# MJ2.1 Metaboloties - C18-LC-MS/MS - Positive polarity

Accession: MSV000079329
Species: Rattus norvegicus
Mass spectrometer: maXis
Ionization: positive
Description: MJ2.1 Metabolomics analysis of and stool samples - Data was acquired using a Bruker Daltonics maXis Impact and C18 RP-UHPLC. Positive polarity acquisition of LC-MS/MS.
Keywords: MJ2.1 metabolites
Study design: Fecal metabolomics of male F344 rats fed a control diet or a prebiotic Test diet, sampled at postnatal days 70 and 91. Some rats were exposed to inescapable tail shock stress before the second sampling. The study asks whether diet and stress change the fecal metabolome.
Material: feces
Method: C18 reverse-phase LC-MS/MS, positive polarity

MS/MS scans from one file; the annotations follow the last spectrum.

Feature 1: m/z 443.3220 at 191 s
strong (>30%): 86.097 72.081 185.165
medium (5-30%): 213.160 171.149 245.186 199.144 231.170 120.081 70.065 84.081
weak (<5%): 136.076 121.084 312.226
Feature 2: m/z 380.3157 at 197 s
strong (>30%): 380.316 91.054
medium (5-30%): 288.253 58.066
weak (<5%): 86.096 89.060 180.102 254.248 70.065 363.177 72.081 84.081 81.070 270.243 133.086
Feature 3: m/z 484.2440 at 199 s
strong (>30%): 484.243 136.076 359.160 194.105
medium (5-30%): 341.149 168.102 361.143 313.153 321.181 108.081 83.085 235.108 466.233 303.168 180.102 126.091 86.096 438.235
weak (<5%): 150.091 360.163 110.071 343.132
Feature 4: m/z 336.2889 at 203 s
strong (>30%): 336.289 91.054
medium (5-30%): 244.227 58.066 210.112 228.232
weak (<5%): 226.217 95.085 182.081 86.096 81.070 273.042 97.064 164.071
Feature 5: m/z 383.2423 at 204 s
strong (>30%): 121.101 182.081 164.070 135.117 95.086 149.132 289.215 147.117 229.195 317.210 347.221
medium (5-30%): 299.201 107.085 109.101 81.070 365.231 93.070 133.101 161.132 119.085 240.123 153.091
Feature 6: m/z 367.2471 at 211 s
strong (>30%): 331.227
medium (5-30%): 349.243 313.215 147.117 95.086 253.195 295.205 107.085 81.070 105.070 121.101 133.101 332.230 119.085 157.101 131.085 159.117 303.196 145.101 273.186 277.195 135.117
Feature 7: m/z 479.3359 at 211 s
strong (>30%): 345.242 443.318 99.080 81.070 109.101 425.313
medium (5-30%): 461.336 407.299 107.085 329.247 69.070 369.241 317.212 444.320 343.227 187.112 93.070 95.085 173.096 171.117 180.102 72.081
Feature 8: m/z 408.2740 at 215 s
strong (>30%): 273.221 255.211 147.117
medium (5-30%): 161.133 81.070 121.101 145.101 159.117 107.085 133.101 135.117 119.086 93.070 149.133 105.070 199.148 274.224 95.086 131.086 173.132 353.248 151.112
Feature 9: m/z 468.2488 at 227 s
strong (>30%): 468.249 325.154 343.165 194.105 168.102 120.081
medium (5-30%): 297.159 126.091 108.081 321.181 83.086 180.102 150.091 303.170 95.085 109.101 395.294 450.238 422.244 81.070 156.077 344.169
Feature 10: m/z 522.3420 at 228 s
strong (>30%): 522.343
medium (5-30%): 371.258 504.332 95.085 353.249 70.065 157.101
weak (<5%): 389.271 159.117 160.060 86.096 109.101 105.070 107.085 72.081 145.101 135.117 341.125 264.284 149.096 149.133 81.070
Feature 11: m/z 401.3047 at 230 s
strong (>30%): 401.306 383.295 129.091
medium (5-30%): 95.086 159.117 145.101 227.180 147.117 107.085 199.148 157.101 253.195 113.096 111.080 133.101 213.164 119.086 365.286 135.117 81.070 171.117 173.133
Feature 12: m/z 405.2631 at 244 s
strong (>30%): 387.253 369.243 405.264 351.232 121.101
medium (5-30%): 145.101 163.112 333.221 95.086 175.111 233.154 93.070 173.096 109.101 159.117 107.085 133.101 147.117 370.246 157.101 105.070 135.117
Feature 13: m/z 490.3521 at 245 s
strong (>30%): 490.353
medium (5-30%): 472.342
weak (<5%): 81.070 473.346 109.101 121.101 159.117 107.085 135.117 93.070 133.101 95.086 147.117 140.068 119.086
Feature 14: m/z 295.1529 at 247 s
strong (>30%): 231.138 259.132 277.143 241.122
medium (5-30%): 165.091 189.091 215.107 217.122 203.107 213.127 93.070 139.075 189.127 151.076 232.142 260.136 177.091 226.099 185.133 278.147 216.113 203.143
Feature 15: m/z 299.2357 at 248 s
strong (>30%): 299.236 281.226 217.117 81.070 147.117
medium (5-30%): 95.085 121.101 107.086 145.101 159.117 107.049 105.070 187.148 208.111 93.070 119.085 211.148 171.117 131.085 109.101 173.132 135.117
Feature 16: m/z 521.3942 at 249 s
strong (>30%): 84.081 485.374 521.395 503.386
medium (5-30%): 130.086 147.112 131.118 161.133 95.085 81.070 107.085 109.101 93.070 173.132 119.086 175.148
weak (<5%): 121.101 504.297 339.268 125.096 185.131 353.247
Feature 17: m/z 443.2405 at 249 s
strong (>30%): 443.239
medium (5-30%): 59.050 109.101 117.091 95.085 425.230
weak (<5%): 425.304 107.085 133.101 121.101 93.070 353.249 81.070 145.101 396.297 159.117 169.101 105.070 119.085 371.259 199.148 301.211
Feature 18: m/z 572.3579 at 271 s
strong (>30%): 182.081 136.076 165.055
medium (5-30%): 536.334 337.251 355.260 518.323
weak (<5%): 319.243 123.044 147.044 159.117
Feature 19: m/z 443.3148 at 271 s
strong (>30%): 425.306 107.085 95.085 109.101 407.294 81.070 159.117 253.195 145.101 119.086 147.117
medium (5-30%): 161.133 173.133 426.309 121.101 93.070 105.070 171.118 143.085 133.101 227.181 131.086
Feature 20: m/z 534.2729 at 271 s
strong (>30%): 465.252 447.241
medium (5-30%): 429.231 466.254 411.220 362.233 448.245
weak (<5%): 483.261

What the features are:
1 (443.3220): Ion C22H43N4O5+, likely [M+H]+ of C22H42N4O5; structure open.
2 (380.3157): Composition C23H42NO3+; not identified further.
3 (484.2440): Composition C26H34N3O6+; not identified further. Estimated probability 0.92.
4 (336.2889): Ion C21H38NO2+, likely [M]+ of C21H38NO2; structure open. Estimated probability 0.91.
Structure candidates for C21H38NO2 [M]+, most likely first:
  19% C[N+](C)(CCCCCCCCCCC(O)CO)Cc1ccccc1 (in silico)
  81% not listed
5 (383.2423): Composition C21H35O6+; not identified further. This ion alone may not settle the call. Estimated probability 0.90.
6 (367.2471): Ion C21H35O5+, likely [M+H]+ of C21H34O5; structure open.
Structure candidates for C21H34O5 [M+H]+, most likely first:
  19% Cortolone, CC12CCC(O)CC1CCC1C2C(=O)CC2(C)C1CCC2(O)C(O)CO
  3% CC12CC(=O)C3C(CCC4C(O)C(O)CCC43C)C1CCC2C(O)CO (in silico)
  78% not listed
7 (479.3359): Composition C28H47O6+; not identified further.
8 (408.2740): Best ion formula, uncertain: C23H38NO5+. Estimated probability 0.78.
9 (468.2488): Best ion formula, uncertain: C26H34N3O5+.
10 (522.3420): Best ion formula, uncertain: C29H48NO7+.
11 (401.3047): Composition C26H41O3+; not identified further. Likely class: Steroids and steroid derivatives.
12 (405.2631): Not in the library, but it fragments like a known compound (CC(CCC(=O)O)C1CCC2C3C(=O)CC4CC(=O)CCC4(C)C3CCC12C) offset by +15.9949 = +O. 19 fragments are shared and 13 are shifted. So [M+H]+ of C24H36O5. The formula is firmer than the structure.
13 (490.3521): Composition C29H48NO5+; not identified further.
14 (295.1529): Level 3: related to the [M+H]+ ion of Scalesin, C=C1C(=O)OC2C1CCC(=C)C1CCC(O)(CO)C12, with +CH2O (+30.0106 Da). (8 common, 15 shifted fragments) Ion C16H23O5+, neutral C16H22O5. The link is tentative.
15 (299.2357): Composition C21H31O+; not identified further. Estimated probability 1.00.
Structure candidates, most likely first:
  12% 5beta-pregnan-3,20-dione, CC(=O)C1CCC2C3CCC4CC(=O)CCC4(C)C3CCC12C as [M+H-H2O]+
  8% C=CC1CCC2(C)C(=CCC3C4CCC(=O)C4(C)CCC32)C1 as [M+H]+
  80% not listed
16 (521.3942): Ion C30H53N2O5+, likely [M+H]+ of C30H52N2O5; structure open.
17 (443.2405): Ion C24H36NaO6+, likely [M+Na]+ of C24H36O6; structure open. Estimated probability 0.94.
18 (572.3579): Ion C33H50NO7+, likely [M+H]+ of C33H49NO7; structure open. Estimated probability 0.99.
19 (443.3148): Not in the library, but it fragments like 9-acetyl-17-hydroxy-10,14-dimethyl-20-oxahexacyclo[11.9.0.0<2,10>.0<4,9>.0<14, 19>.0<19,21>]docosane (CC(=O)C12CCCCC1CC1C3CC4OC45CC(O)CCC5(C)C3CCC12C) offset by +56.0262 = +C3H4O. (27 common, 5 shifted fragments) Formula C28H42O4, [M+H]+. Treat the relationship as a lead only.
20 (534.2729): Unassigned.
